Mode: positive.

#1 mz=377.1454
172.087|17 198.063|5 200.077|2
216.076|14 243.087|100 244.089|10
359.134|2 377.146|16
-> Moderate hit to Riboflavin, OCC(O)C(O)C(O)Cn1c2nc(=O)nc(O)c-2nc2cc(C)c(C)cc21; C17H20N4O6 as [M+H]+. The formula is firmer than the structure. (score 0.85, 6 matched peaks). RT = 167 s.
Assigned peaks: 172.087 C10H10N3+; 243.087 C12H11N4O2+; 359.134 C17H19N4O5+ (loss of H2O); 377.146 C17H21N4O6+ (precursor)

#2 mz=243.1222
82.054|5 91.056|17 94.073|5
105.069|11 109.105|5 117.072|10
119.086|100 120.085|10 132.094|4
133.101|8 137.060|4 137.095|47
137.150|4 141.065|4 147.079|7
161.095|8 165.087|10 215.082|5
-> Ion formula C12H19O5+; adduct and structure open. This ion alone may not settle the call. RT = 177 s.
Assigned peaks: 105.069 C8H9+; 119.086 C9H11+; 133.101 C10H13+; 137.095 C9H13O+; 147.079 C10H11O+ (loss of C2H8O4); 161.095 C11H13O+ (loss of CH6O4)

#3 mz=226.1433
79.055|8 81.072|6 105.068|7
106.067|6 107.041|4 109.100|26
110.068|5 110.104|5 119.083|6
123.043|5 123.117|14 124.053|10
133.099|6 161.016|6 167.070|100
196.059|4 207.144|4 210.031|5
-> Ion formula C12H20NO3+; adduct and structure open. RT = 178 s.
Assigned peaks: 123.117 C9H15+; 167.070 C9H11O3+ (loss of C3H9N)

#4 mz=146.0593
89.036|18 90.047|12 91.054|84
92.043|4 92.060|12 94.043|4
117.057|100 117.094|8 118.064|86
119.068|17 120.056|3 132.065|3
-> Ion formula C9H8NO+; adduct and structure open. RT = 187 s.
Assigned peaks: 90.047 C7H6+•; 91.054 C7H7+ (loss of C2HNO); 117.057 C8H7N+•; 118.064 C8H8N+ (loss of CO)

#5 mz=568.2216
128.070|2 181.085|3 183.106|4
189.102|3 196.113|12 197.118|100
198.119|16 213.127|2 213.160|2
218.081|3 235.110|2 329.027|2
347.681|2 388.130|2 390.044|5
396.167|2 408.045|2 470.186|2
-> Not annotated. RT = 203 s

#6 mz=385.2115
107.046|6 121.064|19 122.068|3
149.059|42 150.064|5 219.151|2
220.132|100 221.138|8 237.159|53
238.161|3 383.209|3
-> Ion formula C22H29N2O4+; adduct and structure open. RT = 228 s.
Assigned peaks: 121.064 C8H9O+; 149.059 C9H9O2+; 220.132 C13H18NO2+; 237.159 C13H21N2O2+

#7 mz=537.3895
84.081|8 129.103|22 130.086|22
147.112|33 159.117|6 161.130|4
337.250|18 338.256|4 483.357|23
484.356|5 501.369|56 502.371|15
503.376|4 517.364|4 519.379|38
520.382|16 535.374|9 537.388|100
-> Likely formula C30H52N2O6 ([M+H]+, ion C30H53N2O6+). RT = 235 s.
Assigned peaks: 84.081 C5H10N+; 129.103 C6H13N2O+; 130.086 C6H12NO2+; 147.112 C6H15N2O2+; 159.117 C12H15+; 483.357 C30H47N2O3+ (loss of 3 H2O); 501.369 C30H49N2O4+ (loss of 2 H2O); 519.379 C30H51N2O5+ (loss of H2O); 537.388 C30H53N2O6+ (precursor)

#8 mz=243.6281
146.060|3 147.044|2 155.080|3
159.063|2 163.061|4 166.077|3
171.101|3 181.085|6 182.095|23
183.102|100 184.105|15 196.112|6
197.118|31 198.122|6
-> No annotation. RT = 268 s

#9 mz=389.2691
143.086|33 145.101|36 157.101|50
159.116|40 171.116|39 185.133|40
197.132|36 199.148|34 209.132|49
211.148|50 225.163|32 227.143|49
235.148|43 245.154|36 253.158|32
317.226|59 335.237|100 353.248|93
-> Ion formula C24H37O4+; adduct and structure open. Likely class: Steroids and steroid derivatives. RT = 294 s.
Assigned peaks: 143.086 C11H11+; 145.101 C11H13+; 157.101 C12H13+; 159.116 C12H15+; 171.116 C13H15+; 185.133 C14H17+; 197.132 C15H17+; 199.148 C15H19+; 209.132 C16H17+; 211.148 C16H19+; 225.163 C17H21+; 227.143 C16H19O+; 245.154 C16H21O2+; 317.226 C24H29+ (loss of H8O4); 335.237 C24H31O+ (loss of 3 H2O); 353.248 C24H33O2+ (loss of 2 H2O)

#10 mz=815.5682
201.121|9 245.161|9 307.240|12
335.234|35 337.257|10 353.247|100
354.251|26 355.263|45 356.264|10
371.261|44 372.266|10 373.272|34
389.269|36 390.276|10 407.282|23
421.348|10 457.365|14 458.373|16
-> No annotation. RT = 294 s

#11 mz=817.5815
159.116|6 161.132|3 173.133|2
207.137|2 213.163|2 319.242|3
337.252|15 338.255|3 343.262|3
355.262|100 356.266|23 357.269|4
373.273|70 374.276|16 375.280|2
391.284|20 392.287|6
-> Ion formula C48H81O10+; adduct and structure open. RT = 299 s.
Assigned peaks: 159.116 C12H15+; 337.252 C24H33O+; 355.262 C24H35O2+; 373.273 C24H37O3+; 391.284 C24H39O4+
Chance of each structure for C24H40O5 [2M+H]+: cholic acid, CC(CCC(=O)O)C1CCC2C3C(O)CC4CC(O)CCC4(C)C3CC(O)C12C, p=0.30; none of these, p=0.70

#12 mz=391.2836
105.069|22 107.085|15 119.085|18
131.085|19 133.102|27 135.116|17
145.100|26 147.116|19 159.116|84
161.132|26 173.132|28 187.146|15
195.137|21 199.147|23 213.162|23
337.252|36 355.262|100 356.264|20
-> Ion formula C24H39O4+; adduct and structure open. Likely class: Steroids and steroid derivatives. RT = 300 s.
Assigned peaks: 105.069 C8H9+; 107.085 C8H11+; 119.085 C9H11+; 131.085 C10H11+; 135.116 C10H15+; 145.100 C11H13+; 147.116 C11H15+; 159.116 C12H15+; 161.132 C12H17+; 173.132 C13H17+; 187.146 C14H19+; 195.137 C12H19O2+; 199.147 C15H19+; 213.162 C16H21+; 337.252 C24H33O+ (loss of 3 H2O); 355.262 C24H35O2+ (loss of 2 H2O)

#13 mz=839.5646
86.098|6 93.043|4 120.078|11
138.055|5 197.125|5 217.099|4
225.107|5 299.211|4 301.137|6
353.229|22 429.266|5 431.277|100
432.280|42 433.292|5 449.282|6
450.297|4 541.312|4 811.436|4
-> Ion formula C48H80NaO10+; adduct and structure open. RT = 301 s.
Assigned peaks: 217.099 C17H13+; 429.266 C19H41O10+

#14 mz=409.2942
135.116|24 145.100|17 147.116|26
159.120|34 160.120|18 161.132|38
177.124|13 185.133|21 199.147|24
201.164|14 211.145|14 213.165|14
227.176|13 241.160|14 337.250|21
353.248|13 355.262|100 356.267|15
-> Ion formula C24H41O5+; adduct and structure open. Likely class: Steroids and steroid derivatives. RT = 307 s.
Assigned peaks: 135.116 C10H15+; 145.100 C11H13+; 147.116 C11H15+; 161.132 C12H17+; 199.147 C15H19+; 201.164 C15H21+; 337.250 C24H33O+ (loss of H8O4); 355.262 C24H35O2+ (loss of 3 H2O)
Chance of each structure for C24H40O5 [M+H]+: 1,3,12-Trihydroxycholan-24-oic acid, CC(CCC(=O)O)C1CCC2C3CCC4CC(O)CC(O)C4(C)C3CC(O)C12C, p=0.07; 1beta,3alpha,7alpha-Trihydroxy-5beta-cholan-24-oic Acid, CC(CCC(=O)O)C1CCC2C3C(O)CC4CC(O)CC(O)C4(C)C3CCC12C, p=0.06; cholic acid, CC(CCC(=O)O)C1CCC2C3C(O)CC4CC(O)CCC4(C)C3CC(O)C12C, p=0.04; CC(CCC(=O)O)C1CC(O)C2C3CCC4CC(O)CCC4(C)C3C(O)CC12C, p=0.03; none of these, p=0.80

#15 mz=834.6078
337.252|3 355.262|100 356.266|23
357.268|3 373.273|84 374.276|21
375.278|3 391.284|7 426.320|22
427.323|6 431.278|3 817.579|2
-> Ion formula C48H84NO10+; adduct and structure open. RT = 313 s.
Assigned peaks: 355.262 C24H35O2+; 373.273 C24H37O3+; 391.284 C24H39O4+; 426.320 C24H44NO5+

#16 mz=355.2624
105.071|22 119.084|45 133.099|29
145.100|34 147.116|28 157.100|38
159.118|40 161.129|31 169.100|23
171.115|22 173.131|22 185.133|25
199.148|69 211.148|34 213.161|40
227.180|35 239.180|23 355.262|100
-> Ion formula C24H35O2+; adduct and structure open. May be an in-source fragment. RT = 314 s.
Assigned peaks: 119.084 C9H11+; 145.100 C11H13+; 147.116 C11H15+; 157.100 C12H13+; 169.100 C13H13+; 173.131 C13H17+; 185.133 C14H17+; 199.148 C15H19+; 211.148 C16H19+; 355.262 C24H35O2+ (precursor)

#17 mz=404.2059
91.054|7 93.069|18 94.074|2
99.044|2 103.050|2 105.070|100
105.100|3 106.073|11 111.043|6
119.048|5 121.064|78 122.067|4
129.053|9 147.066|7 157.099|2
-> Likely formula C22H26O6 ([M+NH4]+, ion C22H30NO6+). RT = 316 s.
Assigned peaks: 91.054 C7H7+; 93.069 C7H9+; 105.070 C8H9+; 111.043 C6H7O2+; 119.048 C8H7O+; 121.064 C8H9O+; 129.053 C6H9O3+; 147.066 C6H11O4+
Chance of each structure for C22H26O6 [M+NH4]+: Cc1ccc(C2OC3COC(c4ccc(C)cc4)OC3C(C(O)CO)O2)cc1, p=0.46; Cc1ccc(C2OCC(C(O)C(O)C3COC(c4ccc(C)cc4)O3)O2)cc1, p=0.08; Cc1ccccc1C1OC2COC(c3ccccc3C)OC2C(C(O)CO)O1, p=0.05; Cc1ccc(C2OCC(C3OC(c4ccc(C)cc4)OC3C(O)CO)O2)cc1, p=0.05; none of these, p=0.36

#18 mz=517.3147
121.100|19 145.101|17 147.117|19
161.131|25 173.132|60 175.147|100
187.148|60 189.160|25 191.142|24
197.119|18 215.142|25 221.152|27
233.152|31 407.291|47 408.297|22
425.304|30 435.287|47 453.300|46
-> Likely formula C30H44O7 ([M+H]+, ion C30H45O7+). RT = 318 s.
Assigned peaks: 121.100 C9H13+; 145.101 C11H13+; 147.117 C11H15+; 161.131 C12H17+; 173.132 C13H17+; 175.147 C13H19+; 191.142 C13H19O+; 215.142 C15H19O+; 221.152 C14H21O2+; 233.152 C15H21O2+; 407.291 C28H39O2+; 425.304 C28H41O3+ (loss of C2H4O4); 435.287 C29H39O3+ (loss of CH6O4); 453.300 C29H41O4+ (loss of CH2O2 + H2O)

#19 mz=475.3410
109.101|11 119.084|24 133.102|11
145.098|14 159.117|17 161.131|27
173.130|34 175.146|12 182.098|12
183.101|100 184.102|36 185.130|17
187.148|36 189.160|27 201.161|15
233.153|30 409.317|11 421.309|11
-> Ion formula C29H47O5+; adduct and structure open. This ion alone may not settle the call. RT = 319 s.
Assigned peaks: 109.101 C8H13+; 119.084 C9H11+; 133.102 C10H13+; 161.131 C12H17+; 175.146 C13H19+; 183.101 C10H15O3+; 187.148 C14H19+; 233.153 C15H21O2+; 421.309 C29H41O2+ (loss of 3 H2O)

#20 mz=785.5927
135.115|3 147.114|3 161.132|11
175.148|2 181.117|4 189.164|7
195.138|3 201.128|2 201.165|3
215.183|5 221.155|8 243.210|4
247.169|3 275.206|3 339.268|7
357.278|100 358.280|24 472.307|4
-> Ion formula C48H81O8+; adduct and structure open. RT = 325 s.
Assigned peaks: 161.132 C12H17+; 189.164 C14H21+; 339.268 C24H35O+; 357.278 C24H37O2+
Chance of each structure for C24H40O4 [2M+H]+: Deoxycholic acid, CC(CCC(=O)O)C1CCC2C3CCC4CC(O)CCC4(C)C3CC(O)C12C, p=0.30; ChenoDeoxyCholic acid, CC(CCC(=O)O)C1CCC2C3C(O)CC4CC(O)CCC4(C)C3CCC12C, p=0.13; Hyodeoxycholic acid, CC(CCC(=O)O)C1CCC2C3CC(O)C4CC(O)CCC4(C)C3CCC12C, p=0.05; CC(CCC(=O)O)C1CCC2C3CCC4CC(O)CCC4(C)C3C(O)CC12C, p=0.04; 1beta,3alpha-Dihydroxy-5beta-cholan-24-oic Acid, CC(CCC(=O)O)C1CCC2C3CCC4CC(O)CC(O)C4(C)C3CCC12C, p=0.03; none of these, p=0.45

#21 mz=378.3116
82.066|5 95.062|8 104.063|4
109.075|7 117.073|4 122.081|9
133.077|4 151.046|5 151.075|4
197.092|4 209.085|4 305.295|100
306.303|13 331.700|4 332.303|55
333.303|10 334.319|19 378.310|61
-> Likely formula C22H39N3O2 ([M+H]+, ion C22H40N3O2+). RT = 333 s.
Assigned peaks: 82.066 C5H8N+; 109.075 C6H9N2+; 151.075 C9H11O2+; 305.295 C20H37N2+ (loss of C2H3NO2); 332.303 C21H38N3+ (loss of CH2O2); 334.319 C21H40N3+ (loss of CO2); 378.310 C22H40N3O2+ (precursor)
Chance of each structure for C22H39N3O2 [M+H]+: CCCCCCCCCCCCCCCC1NC(C(=O)O)Cc2[nH]cnc21 (in silico), p=0.19; none of these, p=0.81

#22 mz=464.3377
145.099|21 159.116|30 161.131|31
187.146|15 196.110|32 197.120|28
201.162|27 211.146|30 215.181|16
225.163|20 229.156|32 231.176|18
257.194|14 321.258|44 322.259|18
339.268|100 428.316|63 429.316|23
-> [M+H]+ of C27H45NO5: Ala-DCA, CC(NC(=O)CCC(C)C1CCC2C3CCC4CC(O)CCC4(C)C3CC(O)C12C)C(=O)O, or an isomer much like it. Likely class: Steroids and steroid derivatives. RT = 333 s.
Assigned peaks: 159.116 C12H15+; 161.131 C12H17+; 196.110 C14H14N+; 197.120 C14H15N+•; 201.162 C15H21+; 211.146 C16H19+; 225.163 C17H21+; 321.258 C24H33+; 339.268 C24H35O+; 428.316 C27H42NO3+ (loss of 2 H2O)

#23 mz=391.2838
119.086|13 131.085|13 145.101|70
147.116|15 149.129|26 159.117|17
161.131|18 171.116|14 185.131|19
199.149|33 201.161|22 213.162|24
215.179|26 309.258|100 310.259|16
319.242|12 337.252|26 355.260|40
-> Level 2: 12-Ketolithocholic acid | C24H38O4 | [M+H]+ | CC(CCC(=O)O)C1CCC2C3CCC4CC(O)CCC4(C)C3CC(=O)C12C. RT = 340 s.
Assigned peaks: 131.085 C10H11+; 145.101 C11H13+; 147.116 C11H15+; 159.117 C12H15+; 171.116 C13H15+; 185.131 C14H17+; 213.162 C16H21+; 215.179 C16H23+; 309.258 C23H33+ (loss of CH6O4); 319.242 C24H31+ (loss of H8O4); 337.252 C24H33O+ (loss of 3 H2O); 355.260 C24H35O2+ (loss of 2 H2O)

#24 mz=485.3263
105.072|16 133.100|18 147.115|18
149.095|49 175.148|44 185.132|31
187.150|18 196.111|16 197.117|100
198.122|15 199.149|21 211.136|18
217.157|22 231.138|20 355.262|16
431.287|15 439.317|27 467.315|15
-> Ion formula C30H45O5+; adduct and structure open. RT = 355 s.
Assigned peaks: 133.100 C10H13+; 149.095 C10H13O+; 185.132 C14H17+; 197.117 C11H17O3+; 217.157 C15H21O+; 231.138 C15H19O2+; 355.262 C24H35O2+; 439.317 C29H43O3+ (loss of CH2O2); 467.315 C30H43O4+ (loss of H2O)

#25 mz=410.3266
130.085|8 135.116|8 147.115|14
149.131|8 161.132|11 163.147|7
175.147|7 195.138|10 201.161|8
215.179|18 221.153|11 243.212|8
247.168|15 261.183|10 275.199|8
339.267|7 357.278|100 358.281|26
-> Ion formula C24H44NO4+; adduct and structure open. Likely class: Steroids and steroid derivatives. RT = 357 s.
Assigned peaks: 135.116 C10H15+; 149.131 C11H17+; 161.132 C12H17+; 163.147 C12H19+; 175.147 C13H19+; 195.138 C12H19O2+; 215.179 C16H23+; 221.153 C14H21O2+; 339.267 C24H35O+ (loss of H9NO3); 357.278 C24H37O2+ (loss of 2 H2O + NH3)

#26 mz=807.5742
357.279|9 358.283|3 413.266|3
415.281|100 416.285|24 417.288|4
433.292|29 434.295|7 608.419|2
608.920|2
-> Ion formula C48H80NaO8+; adduct and structure open. Likely class: Steroids and steroid derivatives. RT = 358 s.
Assigned peaks: 357.279 C24H37O2+

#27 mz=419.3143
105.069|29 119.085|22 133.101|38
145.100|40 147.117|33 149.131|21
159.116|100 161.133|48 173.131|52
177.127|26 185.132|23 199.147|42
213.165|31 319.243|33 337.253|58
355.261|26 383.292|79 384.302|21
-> Ion formula C26H43O4+; adduct and structure open. Likely class: Steroids and steroid derivatives. RT = 366 s.
Assigned peaks: 105.069 C8H9+; 119.085 C9H11+; 133.101 C10H13+; 145.100 C11H13+; 149.131 C11H17+; 159.116 C12H15+; 161.133 C12H17+; 173.131 C13H17+; 177.127 C12H17O+; 185.132 C14H17+; 199.147 C15H19+; 355.261 C24H35O2+ (loss of C2H8O2); 383.292 C26H39O2+ (loss of 2 H2O); 384.302 C26H40O2+•
Chance of each structure: CCOC(=O)CCC(C)C1CCC2C3C(O)C(O)C4CC(O)CCC4(C)C3CCC12C as [M+H-H2O]+, p=0.10; CCOC(=O)CCC(C)C1CCC2C3CC(=O)C4CC(O)CCC4(C)C3CCC12C as [M+H]+ (in silico), p=0.08; none of these, p=0.82

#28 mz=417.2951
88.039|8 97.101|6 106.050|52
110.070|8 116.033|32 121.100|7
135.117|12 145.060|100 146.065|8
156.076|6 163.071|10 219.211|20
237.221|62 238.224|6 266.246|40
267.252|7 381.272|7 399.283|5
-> Likely formula C21H40N2O6 ([M+H]+, ion C21H41N2O6+). RT = 376 s.
Assigned peaks: 88.039 C3H6NO2+; 97.101 C7H13+; 106.050 C3H8NO3+; 116.033 C4H6NO3+; 121.100 C9H13+; 135.117 C10H15+; 145.060 C5H9N2O3+; 163.071 C5H11N2O4+; 219.211 C16H27+; 237.221 C16H29O+; 266.246 C17H32NO+; 381.272 C21H37N2O4+ (loss of 2 H2O); 399.283 C21H39N2O5+ (loss of H2O)
Chance of each structure for C21H40N2O6 [M+H]+: CCCCCCCCCCCCCC(O)CC(=O)NCC(=O)NC(CO)C(=O)O (in silico), p=0.13; CC(C)CCCCCCCCCCC(O)CC(=O)NCC(=O)NC(CO)C(=O)O (in silico), p=0.07; none of these, p=0.80

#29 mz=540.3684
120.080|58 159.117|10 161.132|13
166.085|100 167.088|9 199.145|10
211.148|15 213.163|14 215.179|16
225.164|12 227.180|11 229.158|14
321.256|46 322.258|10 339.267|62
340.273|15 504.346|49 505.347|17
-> Phe-DCA, C33H49NO5, [M+H]+, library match (level 2). SMILES CC(CCC(=O)NC(Cc1ccccc1)C(=O)O)C1CCC2C3CCC4CC(O)CCC4(C)C3CC(O)C12C Alternative with the same formula: Phenylalanine conjugated chenodeoxycholic acid (CC(CCC(=O)NC(Cc1ccccc1)C(=O)O)C1CCC2C3C(O)CC4CC(O)CCC4(C)C3CCC12C). RT = 376 s.
Assigned peaks: 120.080 C8H10N+; 159.117 C12H15+; 161.132 C12H17+; 166.085 C9H12NO2+; 211.148 C16H19+; 213.163 C16H21+; 215.179 C16H23+; 225.164 C17H21+; 227.180 C17H23+; 229.158 C16H21O+; 321.256 C24H33+; 339.267 C24H35O+; 504.346 C33H46NO3+ (loss of 2 H2O)

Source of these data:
Species: Mus musculus
Mass spectrometer: impact
This injection: material: caecum tissue; extract: methanol-water (1:1); health: healthy; method: C18 RP-UHPLC, Bruker Maxis Impact, positive ESI
Title: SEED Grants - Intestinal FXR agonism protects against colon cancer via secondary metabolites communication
Keywords: SEED Grants, Mouse, GNPS, Metabolomics
Accession: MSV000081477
